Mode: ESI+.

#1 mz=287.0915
64.9444:4 84.0809:17 111.0078:10[C5H3O3+] 133.0645:6[C9H9O+] 137.0598:83[C8H9O2+] 147.0434:6[C9H7O2+] 159.1164:5 161.0594:40[C10H9O2+] 162.0673:6 177.0911:7 182.1540:10 203.0705:14[C12H11O3+] 219.1483:7 227.0705:6[C14H11O3+] 241.1922:7 255.0654:42[C15H11O4+] 269.1854:26 287.0911:100[C16H15O5+ precursor]
Annotation: Best formula C16H14O5 as [M+H]+; not identified further. Elutes at 3.2 min.

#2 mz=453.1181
123.0440:100[C7H7O2+] 127.0389:10[C6H7O3+] 139.0387:9[C7H7O3+] 147.0439:7[C9H7O2+] 151.0391:6[C8H7O3+] 161.0600:7[C10H9O2+] 163.0387:5[C9H7O3+] 167.0341:5[C8H7O4+] 175.0388:5[C10H7O3+] 187.0376:6 189.0551:6[C11H9O3+] 263.0705:14[C17H11O3+] 273.0758:28[C15H13O5+] 281.0812:8[C17H13O4+] 291.0657:11[C18H11O4+] 309.0760:36[C18H13O5+] 313.0704:16[C17H13O6+] 435.1082:4[C24H19O8+]
Annotation: Ion C24H21O9+, likely [M+H]+ of C24H20O9; structure open. Likely class: Flavonoids. Elutes at 3.2 min.

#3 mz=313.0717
123.0438:2 124.0752:2 160.0517:3 181.0643:2 215.1043:100[C12H16NaO2+] 223.0744:5 233.0592:2 233.1146:11[C12H18NaO3+] 247.0753:2 249.0564:2 249.0821:4 251.0702:10[C11H16NaO3S+] 267.0990:2 269.0797:5 295.0601:9[C12H16NaO5S+] 295.0954:3 295.2044:2 313.0710:18[C12H18NaO6S+ precursor]
Annotation: Ion C12H18NaO6S+, likely [M+Na]+ of C12H18O6S; structure open. Elutes at 3.2 min.

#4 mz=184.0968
56.9114:3 80.0508:3 95.0854:14[C7H11+] 110.0965:4 129.8940:3 138.0549:5[C7H8NO2+] 138.0913:76[C8H12NO+] 166.0493:4 166.0864:100[C9H12NO2+]
Annotation: Ion C9H14NO3+, likely [M+H]+ of C9H13NO3; structure open. Elutes at 3.3 min.

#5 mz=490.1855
60.0345:5 84.0811:5[C5H10N+] 86.0965:7[C5H12N+] 91.0669:6 229.2214:6 322.1067:17[C19H16NO4+] 336.1222:62[C20H18NO4+] 337.1309:100[C20H19NO4+•] 338.1393:56[C20H20NO4+] 461.6552:6 490.1885:18[C28H28NO7+ precursor]
Annotation: Ion C28H28NO7+; neutral C28H27NO7, RDBE 16; structure open. Elutes at 3.3 min.

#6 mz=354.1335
50.9716:6 77.0107:6 81.0701:8 135.0436:15[C8H7O2+ methylenedioxybenzyl or methoxybenzoyl] 146.9489:7 163.0396:8[C9H7O3+] 215.7566:8 247.0747:22[C17H11O2+] 275.0704:100[C18H11O3+] 295.0960:13[C18H15O4+] 305.0805:30[C19H13O4+] 323.0914:44[C19H15O5+] 354.1350:97[C20H20NO5+ precursor]
Annotation: Neutral formula C20H19NO5 ([M+H]+); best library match Chelidonine, SMILES CN1Cc2c(ccc3c2OCO3)C2C(O)Cc3cc4c(cc3C21)OCO4. Stereochemistry is not determined. Elutes at 3.4 min.

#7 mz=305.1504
70.0654:17[C4H8N+] 98.0601:28[C5H8NO+] 122.0601:5[C7H8NO+] 124.0757:11[C7H10NO+] 125.0836:4 138.0912:6[C8H12NO+] 142.0861:6[C7H12NO2+] 180.1019:13[C10H14NO2+] 200.1069:9[C13H14NO+] 214.1228:6[C14H16NO+] 217.1334:5[C13H17N2O+] 228.1026:5[C14H14NO2+] 242.1172:9[C15H16NO2+] 245.1284:68[C14H17N2O2+] 259.1433:18[C15H19N2O2+] 285.1589:4 287.1389:100[C16H19N2O3+] 305.1499:19[C16H21N2O4+ precursor]
Annotation: Ion C16H21N2O4+, likely [M+H]+ of C16H20N2O4; structure open. Elutes at 3.4 min.
Possible structures for C16H20N2O4 [M+H]+ (probability): CCC1=C(C=C2NC(=O)C(CCC(=O)O)=C2C)NC(=O)C1C (14%); CCC1C(=O)NC(C=C2NC(=O)C(CCC(=O)O)=C2C)=C1C (14%); other (72%)

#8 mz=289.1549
95.0856:18[C7H11+] 97.0647:40[C6H9O+] 108.0444:43[C6H6NO+] 122.0600:82[C7H8NO+] 124.0757:10[C7H10NO+] 136.0756:14[C8H10NO+] 138.0913:78[C8H12NO+] 140.1069:37[C8H14NO+] 150.0550:100[C8H8NO2+] 152.0704:16[C8H10NO2+] 161.0596:20[C10H9O2+] 164.0707:53[C9H10NO2+] 174.0912:11[C11H12NO+] 202.1226:15[C13H16NO+] 230.1174:19[C14H16NO2+] 244.1335:12[C15H18NO2+] 272.1277:27[C16H18NO3+] 289.1542:81[C16H21N2O3+ precursor]
Annotation: Composition C16H21N2O3+; not identified further. Elutes at 3.5 min.

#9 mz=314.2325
57.0703:10[C4H9+] 69.0701:9[C5H9+] 84.0445:12[C4H6NO+] 95.0855:53[C7H11+] 97.1012:20[C7H13+] 109.1011:12[C8H13+] 137.1325:14[C10H17+] 144.0655:14[C6H10NO3+] 165.0913:14[C10H13O2+] 166.0863:13[C9H12NO2+] 184.0963:11[C9H14NO3+] 210.1490:9[C12H20NO2+] 228.1595:10[C12H22NO3+] 261.1843:11[C17H25O2+] 278.2114:14[C17H28NO2+] 279.1953:9[C17H27O3+] 296.2217:48[C17H30NO3+] 314.2326:100[C17H32NO4+ precursor]
Annotation: Composition C17H32NO4+; not identified further. Elutes at 3.6 min.

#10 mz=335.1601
106.0652:2 126.0914:1 138.0914:3 148.0759:8[C9H10NO+] 166.0862:22[C9H12NO2+] 207.1130:2 210.1124:11[C11H16NO3+] 229.1334:9[C14H17N2O+] 240.1021:2 243.1119:2 257.1283:100[C15H17N2O2+] 259.1438:5[C15H19N2O2+] 271.1293:6[C12H19N2O5+] 273.1594:2 285.1224:11[C16H17N2O3+] 303.1337:44[C16H19N2O4+] 317.1500:3 335.1582:3[C17H23N2O5+ precursor]
Annotation: Ion C17H23N2O5+, likely [M+H]+ of C17H22N2O5; structure open. Elutes at 3.6 min.

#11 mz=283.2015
82.0653:83[C5H8N+] 84.0809:100[C5H10N+] 98.0600:9[C5H8NO+] 130.0862:25[C6H12NO2+] 149.0597:3 154.1226:9[C9H16NO+] 156.1383:8[C9H18NO+] 168.1375:4 177.1263:3 181.1048:3 202.1589:7[C14H20N+] 219.1856:29[C14H23N2+] 220.8190:3 237.1961:53[C14H25N2O+] 241.0968:18 255.1120:4 265.1938:3 283.2015:56[C15H27N2O3+ precursor]
Annotation: Composition C15H27N2O3+; not identified further. Likely class: Carboxylic acids and derivatives. Elutes at 3.6 min.

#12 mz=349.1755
81.0699:5[C6H9+] 85.0647:5[C5H9O+] 95.0854:4[C7H11+] 124.0756:100[C7H10NO+] 126.0910:7[C7H12NO+] 131.0856:4[C10H11+] 137.0456:10 138.0911:6[C8H12NO+] 150.0906:9[C9H12NO+] 260.1285:4[C15H18NO3+] 270.1483:4 277.1948:4 285.1840:4 295.2050:7 306.1331:7[C16H20NO5+] 313.1514:4 313.2164:6 331.2267:6
Annotation: Ion C18H25N2O5+, likely [M+H]+ of C18H24N2O5; structure open. Elutes at 3.7 min.

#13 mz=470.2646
55.0547:8[C4H7+] 83.0856:13[C6H11+] 108.0805:2 124.0753:4 126.0912:12[C7H12NO+] 152.0704:4[C8H10NO2+] 166.0861:26[C9H12NO2+] 178.0862:5[C10H12NO2+] 180.1015:10[C10H14NO2+] 194.0806:1 272.1512:2 285.1595:7[C17H21N2O2+] 303.1678:2 327.1699:1 344.1731:3 345.1805:100[C19H25N2O4+] 346.1825:1 470.2644:80[C26H36N3O5+ precursor]
Annotation: Composition C26H36N3O5+; not identified further. May be an in-source fragment. Elutes at 3.7 min.

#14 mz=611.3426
83.0855:10[C6H11+] 126.0912:8[C7H12NO+] 152.0706:6[C8H10NO2+] 166.0861:10[C9H12NO2+] 180.1018:16[C10H14NO2+] 194.0811:9[C10H12NO3+] 245.1282:8[C14H17N2O2+] 285.1592:15[C17H21N2O2+] 289.1545:7[C16H21N2O3+] 301.1543:33[C17H21N2O3+] 329.1493:10[C18H21N2O4+] 343.1648:33[C19H23N2O4+] 344.1731:86[C19H24N2O4+•] 345.1805:31[C19H25N2O4+] 468.2486:100[C26H34N3O5+] 486.2596:16[C26H36N3O6+] 593.3323:31[C33H45N4O6+] 611.3500:9[C33H47N4O7+ precursor]
Annotation: Ion C33H47N4O7+, likely [M+H]+ of C33H46N4O7; structure open. Likely class: Tetrapyrroles and derivatives. Elutes at 3.7 min.

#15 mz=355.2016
95.0854:13[C7H11+] 107.0854:32[C8H11+] 119.0855:10[C9H11+] 121.1008:13 125.0960:11[C8H13O+] 130.0649:26[C9H8N+] 133.1007:7[C10H13+] 144.0807:32[C10H10N+] 168.0807:11[C12H10N+] 188.0704:8[C11H10NO2+] 202.0861:6[C12H12NO2+] 214.0860:17[C13H12NO2+] 232.0942:9 248.1419:7 282.1852:9[C19H24NO+] 308.1645:9[C20H22NO2+] 338.1746:100[C21H24NO3+] 355.1997:30[C21H27N2O3+ precursor]
Annotation: Composition C21H27N2O3+; not identified further. Elutes at 3.7 min.

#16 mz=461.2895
57.0339:41[C3H5O+] 69.0701:16[C5H9+] 95.0853:17[C7H11+] 97.1012:16[C7H13+] 107.0853:20[C8H11+] 125.0960:86[C8H13O+] 157.1010:45[C12H13+] 159.1166:18[C12H15+] 195.1166:24[C15H15+] 211.1486:32[C16H19+] 229.1593:33[C16H21O+] 237.1637:77[C18H21+] 255.1740:100[C18H23O+] 273.1844:24[C18H25O2+] 285.1843:28[C19H25O2+] 291.1949:36[C18H27O3+] 443.2775:25 461.2906:41[C27H41O6+ precursor]
Annotation: Composition C27H41O6+; not identified further. Elutes at 3.7 min.

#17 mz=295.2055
57.0339:8[C3H5O+] 81.0700:10[C6H9+] 93.0699:8[C7H9+] 95.0854:12[C7H11+] 105.0696:9[C8H9+] 121.1009:6 145.1010:11[C11H13+] 155.0850:6[C12H11+] 157.1011:41[C12H13+] 159.1164:8[C12H15+] 183.1170:8[C14H15+] 197.1319:6[C15H17+] 209.1323:5[C16H17+] 211.1479:6[C16H19+] 237.1642:10[C18H21+] 239.1791:17[C18H23+] 277.1917:10 295.2050:100[C21H27O+ precursor]
Annotation: Composition C21H27O+; not identified further. Likely class: Steroids and steroid derivatives. Elutes at 3.7 min.

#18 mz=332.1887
81.0699:28[C6H9+] 93.0698:17[C7H9+] 95.0855:25[C7H11+] 121.0647:27[C8H9O+] 131.0856:13[C10H11+] 135.0803:23[C9H11O+] 149.1325:22[C11H17+] 159.1167:18[C12H15+] 173.1323:61[C13H17+] 183.1164:15[C14H15+] 191.1428:35[C13H19O+] 201.1270:49[C14H17O+] 209.1532:25[C13H21O2+] 219.1377:100[C14H19O2+] 237.1483:47[C14H21O3+] 255.1588:64[C14H23O4+] 315.1620:41[C16H27O4S+] 332.1883:14[C16H30NO4S+ precursor]
Annotation: Composition C16H30NO4S+; not identified further. Elutes at 3.8 min.

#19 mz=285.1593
108.0807:3[C7H10N+] 164.0705:1[C9H10NO2+] 197.1073:1[C13H13N2+] 209.1210:1 211.1227:20[C14H15N2+] 212.1304:8[C14H16N2+•] 225.1386:3[C15H17N2+] 226.1463:5[C15H18N2+•] 239.1547:1 243.1480:1 267.1478:1 268.1329:2[C17H18NO2+] 269.1281:10[C16H17N2O2+] 270.1360:13[C16H18N2O2+•] 285.1595:100[C17H21N2O2+ precursor]
Annotation: Tentative composition C17H21N2O2+. Elutes at 3.8 min.

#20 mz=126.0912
53.0391:2 55.0547:100[C4H7+] 56.0499:1 56.9653:5 81.0701:2 83.0856:44[C6H11+] 84.0447:1 84.9597:49 98.0961:1 102.9703:10 108.0808:1 109.0647:3 111.0636:3 120.9807:4 126.0912:14[C7H12NO+ precursor]
Annotation: Composition C7H12NO+; not identified further. Likely class: Organonitrogen compounds. Elutes at 3.8 min.

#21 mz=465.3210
85.0647:13[C5H9O+] 95.0854:13[C7H11+] 107.0851:10[C8H11+] 113.0597:11[C6H9O2+] 143.0852:10[C11H11+] 145.1013:13[C11H13+] 147.1166:80[C11H15+] 157.1009:13[C12H13+] 173.1325:10[C13H17+] 251.1787:28[C19H23+] 253.1955:24[C19H25+] 269.1894:50 271.2048:41[C19H27O+] 287.2001:100[C19H27O2+] 289.2155:14[C19H29O2+] 305.2103:37[C19H29O3+] 429.2972:13 447.3093:49[C27H43O5+]
Annotation: Composition C27H45O6+; not identified further. Elutes at 4.0 min.

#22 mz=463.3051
85.0648:3 155.0853:5[C12H11+] 159.1167:8[C12H15+] 167.0852:3 173.0959:4[C12H13O+] 197.1322:2 207.1166:2 213.1638:2 235.1478:2 249.1635:17[C19H21+] 250.1712:22[C19H22+•] 267.1740:26 269.1893:2 285.1846:100[C19H25O2+] 287.2006:4[C19H27O2+] 387.2527:2 445.2945:9[C27H41O5+] 463.3052:8[C27H43O6+ precursor]
Annotation: Composition C27H43O6+; not identified further. Likely class: Steroids and steroid derivatives. Elutes at 4.1 min.

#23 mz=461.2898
81.0699:10[C6H9+] 95.0855:11[C7H11+] 101.0599:22[C5H9O2+] 109.1011:11[C8H13+] 145.1010:15[C11H13+] 155.0854:10[C12H11+] 159.1166:14[C12H15+] 171.1169:13[C13H15+] 195.1010:15[C11H15O3+] 249.1635:29[C19H21+] 250.1720:21[C19H22+•] 253.1956:13[C19H25+] 267.1740:50[C19H23O+] 271.2053:10[C19H27O+] 285.1845:100[C19H25O2+] 407.2560:12 425.2671:10[C27H37O4+] 443.2788:11[C27H39O5+]
Annotation: Composition C27H41O6+; not identified further. Likely class: Steroids and steroid derivatives. Elutes at 4.1 min.

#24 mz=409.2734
67.0545:4[C5H7+] 85.0648:12[C5H9O+] 109.1011:3[C8H13+] 113.0597:9[C6H9O2+] 129.0910:4[C7H13O2+] 155.0854:9[C12H11+] 157.1011:69[C12H13+] 159.1163:4[C12H15+] 171.1164:4[C13H15+] 183.1162:3[C14H15+] 197.1322:6[C15H17+] 209.1331:4[C16H17+] 223.1481:6[C17H19+] 225.1635:3[C17H21+] 249.1635:47[C19H21+] 267.1741:18[C19H23O+] 391.2614:8 409.2730:100[C27H37O3+ precursor]
Annotation: Tentative composition C27H37O3+. May be an in-source fragment. Elutes at 4.1 min.

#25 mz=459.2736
99.0438:6[C5H7O2+] 145.1010:7[C11H13+] 155.0854:12[C12H11+] 157.1011:5[C12H13+] 159.1167:10[C12H15+] 167.0853:6[C13H11+] 173.0959:10[C12H13O+] 193.1010:9[C15H13+] 197.1324:7[C15H17+] 199.1488:6[C15H19+] 211.1120:7[C15H15O+] 213.1636:7[C16H21+] 239.1791:5[C18H23+] 249.1637:20[C19H21+] 267.1740:30[C19H23O+] 285.1846:100[C19H25O2+] 441.3068:6 459.2685:9[C27H39O6+ precursor]
Annotation: Composition C27H39O6+; not identified further. Likely class: Steroids and steroid derivatives. Elutes at 4.1 min.

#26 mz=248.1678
61.0111:25[C2H5S+] 69.0701:29[C5H9+] 81.0700:13[C6H9+] 83.0855:7[C6H11+] 93.0698:13[C7H9+] 95.0855:14[C7H11+] 97.0649:15[C6H9O+] 107.0856:18[C8H11+] 109.1011:9[C8H13+] 111.0804:7[C7H11O+] 111.1169:6[C8H15+] 135.1167:73 143.0884:7[C8H15S+] 153.1273:88[C10H17O+] 171.1377:23[C10H19O2+] 231.1192:6 231.1413:100[C12H23O2S+] 248.1693:6[C12H26NO2S+ precursor]
Annotation: Composition C12H26NO2S+; not identified further. Elutes at 4.2 min.

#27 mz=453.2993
95.0854:21[C7H11+] 105.0699:20[C8H9+] 107.0855:22[C8H11+] 119.0854:42[C9H11+] 131.0854:35[C10H11+] 133.1010:24[C10H13+] 145.1011:72[C11H13+] 147.1167:19[C11H15+] 159.1168:49[C12H15+] 161.1324:39[C12H17+] 173.1323:100[C13H17+] 175.1478:31[C13H19+] 187.1480:59[C14H19+] 189.1636:20[C14H21+] 199.1478:42[C15H19+] 201.1635:33[C15H21+] 217.1590:28[C15H21O+] 453.2970:88[C29H41O4+ precursor]
Annotation: Composition C29H41O4+; not identified further. Elutes at 4.2 min.

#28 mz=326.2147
67.0545:18[C5H7+] 79.0544:15[C6H7+] 81.0699:20[C6H9+] 85.0108:43[C4H5S+] 93.0698:22[C7H9+] 95.0854:23[C7H11+] 107.0856:16[C8H11+] 119.0854:17[C9H11+] 127.0211:79[C6H7OS+] 133.1009:17[C10H13+] 145.0316:100[C6H9O2S+] 161.1323:18[C12H17+] 187.1480:19[C14H19+] 189.1636:19[C14H21+] 221.1360:29 281.1561:56[C16H25O2S+] 282.1486:23 309.1878:20[C18H29O2S+]
Annotation: Ion C18H32NO2S+, likely [M+H]+ of C18H31NO2S; structure open. Elutes at 4.2 min.
Possible structures for C18H31NO2S [M+H]+ (probability): S-farnesylcysteine, CC(C)=CCCC(C)=CCCC(C)=CCSCC(N)C(=O)O (16%); other (84%)

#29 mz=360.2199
60.0448:100[C2H6NO+] 81.0699:10[C6H9+] 95.0855:12[C7H11+] 109.1010:12[C8H13+] 131.0854:6[C10H11+] 142.1225:6[C8H16NO+] 155.1066:7[C9H15O2+] 160.1330:14[C8H18NO2+] 173.1173:13[C9H17O3+] 187.1325:14[C10H19O3+] 187.1479:5[C14H19+] 211.1478:6[C16H19+] 223.1689:8[C14H23O2+] 229.1589:8[C16H21O+] 237.1847:7[C15H25O2+] 247.1690:23[C16H23O2+] 279.1408:6[C16H23O2S+] 343.1936:13[C18H31O4S+]
Annotation: Tentative composition C18H34NO4S+. Elutes at 4.3 min.

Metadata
Source given for the study: environmental samples
Mass spectrometer: Q Exactive
Sample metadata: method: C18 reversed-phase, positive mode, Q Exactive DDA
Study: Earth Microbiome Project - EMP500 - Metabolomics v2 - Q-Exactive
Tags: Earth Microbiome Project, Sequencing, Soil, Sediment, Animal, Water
